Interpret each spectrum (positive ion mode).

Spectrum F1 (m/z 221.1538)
[93.070:27] <C7H9+> | [105.070:37] <C8H9+> | [107.086:47] <C8H11+> | [109.065:24] <C7H9O+> | [119.086:44] <C9H11+> | [121.101:30] | [123.081:28] | [125.096:68] <C8H13O+ (C6H8O lost)> | [133.101:54] | [145.101:37] <C11H13+ (C3H8O2 lost)> | [157.101:27] <C12H13+ (C2H8O2 lost)> | [159.117:35] <C12H15+ (C2H6O2 lost)> | [161.096:76] <C11H13O+ (C3H8O lost)> | [161.133:56] <C12H17+ (C2H4O2 lost)> | [163.112:40] <C11H15O+ (C3H6O lost)> | [175.112:72] <C12H15O+ (C2H6O lost)> | [179.107:36] <C11H15O2+ (C3H6 lost)> | [179.143:23] <C12H19O+ (C2H2O lost)> | [185.133:26] <C14H17+ (2 H2O lost)> | [203.107:55] | [203.143:92] <C14H19O+ (H2O lost)> | [221.153:100] <C14H21O2+ (precursor)>
ID: Ion formula C14H21O2+; adduct and structure open. Observed at 6.6 min.

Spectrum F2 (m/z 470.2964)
[81.070:5] <C6H9+> | [87.044:4] | [89.060:22] <C4H9O2+> | [97.101:5] <C7H13+> | [99.044:42] <C5H7O2+> | [99.081:5] <C6H11O+> | [107.086:4] | [109.065:3] | [117.055:18] <C5H9O3+> | [125.096:6] <C8H13O+> | [133.086:21] | [135.081:3] | [143.107:5] <C8H15O2+> | [215.128:100] <C11H19O4+> | [259.154:12] | [303.181:10] | [347.210:4] | [435.203:3] | [435.256:9] | [453.268:7]
ID: Ion C21H44NO10+, likely [M+NH4]+ of C21H40O10; structure open. Observed at 6.6 min.

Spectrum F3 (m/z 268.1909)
[81.070:3] | [93.070:4] <C7H9+> | [95.086:4] <C7H11+> | [96.081:30] <C6H10N+> | [98.096:7] <C6H12N+> | [109.101:10] <C8H13+> | [114.091:16] <C6H12NO+> | [119.086:8] <C9H11+> | [126.091:12] <C7H12NO+> | [137.096:70] <C9H13O+> | [152.107:4] <C9H14NO+> | [191.107:4] | [232.140:4] | [232.169:3] | [233.118:4] | [233.154:6] <C15H21O2+ (H2O + NH3 lost)> | [250.117:5] | [250.180:100] <C15H24NO2+ (H2O lost)> | [251.128:4] | [268.189:12] <C15H26NO3+ (precursor)>
ID: Ion formula C15H26NO3+; adduct and structure open. Observed at 6.5 min.
Possible structures for C15H25NO3 [M+H]+ (probability): 2-[1-[(2-oxoazepan-1-yl)methyl]cyclohexyl]acetic acid, O=C(O)CC1(CN2CCCCCC2=O)CCCCC1 (14%); other (86%)

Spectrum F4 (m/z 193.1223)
[81.070:21] <C6H9+> | [91.054:21] <C7H7+> | [93.070:40] <C7H9+> | [95.049:19] <C6H7O+ (C6H10O lost)> | [95.086:25] <C7H11+ (C5H6O2 lost)> | [105.070:68] <C8H9+ (C4H8O2 lost)> | [107.086:55] <C8H11+ (C4H6O2 lost)> | [109.065:28] <C7H9O+ (C5H8O lost)> | [119.049:37] <C8H7O+ (C4H10O lost)> | [119.086:36] <C9H11+ (C3H6O2 lost)> | [120.053:61] | [133.065:44] <C9H9O+ (C3H8O lost)> | [133.101:98] | [135.080:83] <C9H11O+ (C3H6O lost)> | [147.081:31] <C10H11O+ (C2H6O lost)> | [147.117:71] <C11H15+ (CH2O2 lost)> | [151.076:53] <C9H11O2+ (C3H6 lost)> | [151.112:59] <C10H15O+ (C2H2O lost)> | [157.101:35] <C12H13+ (2 H2O lost)> | [175.076:57] | [175.112:88] <C12H15O+ (H2O lost)> | [193.122:100] <C12H17O2+ (precursor)>
ID: Ion formula C12H17O2+; adduct and structure open. Observed at 6.6 min.

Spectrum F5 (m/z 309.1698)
[93.070:21] <C7H9+> | [101.060:47] <C5H9O2+> | [102.063:24] | [105.070:47] <C8H9+> | [107.086:27] <C8H11+> | [109.065:24] <C7H9O+> | [111.080:18] <C7H11O+> | [119.086:20] <C9H11+> | [121.101:29] | [123.080:100] | [133.101:19] | [145.101:30] <C11H13+> | [149.096:26] <C10H13O+> | [149.133:26] <C11H17+> | [163.112:23] <C11H15O+> | [177.127:19] <C12H17O+> | [191.143:19] <C13H19O+> | [245.154:19] <C16H21O2+ (CH2O2 + H2O lost)> | [273.149:29] <C17H21O3+ (2 H2O lost)> | [291.159:38] <C17H23O4+ (H2O lost)> | [291.196:18] | [309.169:34] <C17H25O5+ (precursor)>
ID: Ion formula C17H25O5+; adduct and structure open. Observed at 6.6 min.

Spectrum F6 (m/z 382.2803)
[85.065:6] <C5H9O+> | [97.065:25] <C6H9O+> | [99.044:6] <C5H7O2+> | [109.065:5] <C7H9O+> | [115.075:100] <C6H11O2+> | [117.091:37] <C6H13O2+> | [119.085:5] <C9H11+> | [127.075:9] <C7H11O2+> | [173.117:6] <C9H17O3+> | [175.133:11] <C9H19O3+> | [183.102:6] <C10H15O3+> | [231.159:8] | [283.169:6] | [301.143:11] | [301.180:7] | [319.154:12] | [329.138:12] | [329.175:13] | [347.148:22] | [347.186:19] | [365.159:18] | [365.197:8]
ID: Ion C18H40NO7+, likely [M+NH4]+ of C18H36O7; structure open. Observed at 6.5 min.

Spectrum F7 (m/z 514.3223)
[81.070:10] <C6H9+> | [87.044:9] <C4H7O2+> | [89.060:57] <C4H9O2+> | [99.044:100] <C5H7O2+> | [99.080:23] <C6H11O+> | [117.055:7] <C5H9O3+> | [133.086:48] | [143.070:3] | [143.107:7] <C8H15O2+> | [151.097:3] | [177.112:10] <C8H17O4+> | [187.133:3] | [195.122:3] | [215.127:4] | [231.159:5] <C12H23O4+> | [259.154:4] <C13H23O5+> | [303.181:11] | [347.207:6] | [497.297:15] <C23H45O11+ (NH3 lost)>
ID: Ion C23H48NO11+, likely [M+NH4]+ of C23H44O11; structure open. Observed at 6.6 min.

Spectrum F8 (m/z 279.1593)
[95.086:35] <C7H11+> | [99.044:49] <C5H7O2+> | [105.070:34] <C8H9+> | [109.065:60] <C7H9O+> | [119.086:52] <C9H11+> | [121.101:37] | [123.081:45] | [133.101:43] | [135.081:37] <C9H11O+> | [145.101:50] <C11H13+> | [159.117:48] <C12H15+> | [161.096:49] <C11H13O+> | [165.091:33] <C10H13O2+> | [173.097:36] <C12H13O+> | [173.133:37] <C13H17+> | [175.112:43] <C12H15O+> | [201.128:49] <C14H17O+ (C2H6O3 lost)> | [219.138:65] <C14H19O2+ (C2H4O2 lost)> | [243.138:43] <C16H19O2+ (2 H2O lost)> | [261.149:88] <C16H21O3+ (H2O lost)> | [261.185:38] | [279.159:100] <C16H23O4+ (precursor)>
ID: Level 4: C16H23O4+. Observed at 6.6 min.

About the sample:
Source given for the study: environmental samples
Instrument: Q Exactive
Study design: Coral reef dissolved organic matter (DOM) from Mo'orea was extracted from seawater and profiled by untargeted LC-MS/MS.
Material: seawater DOM (PPL extract)
Method: Q Exactive LC-MS/MS, PPL extract
Setting: coral reef, Mo'orea
Study: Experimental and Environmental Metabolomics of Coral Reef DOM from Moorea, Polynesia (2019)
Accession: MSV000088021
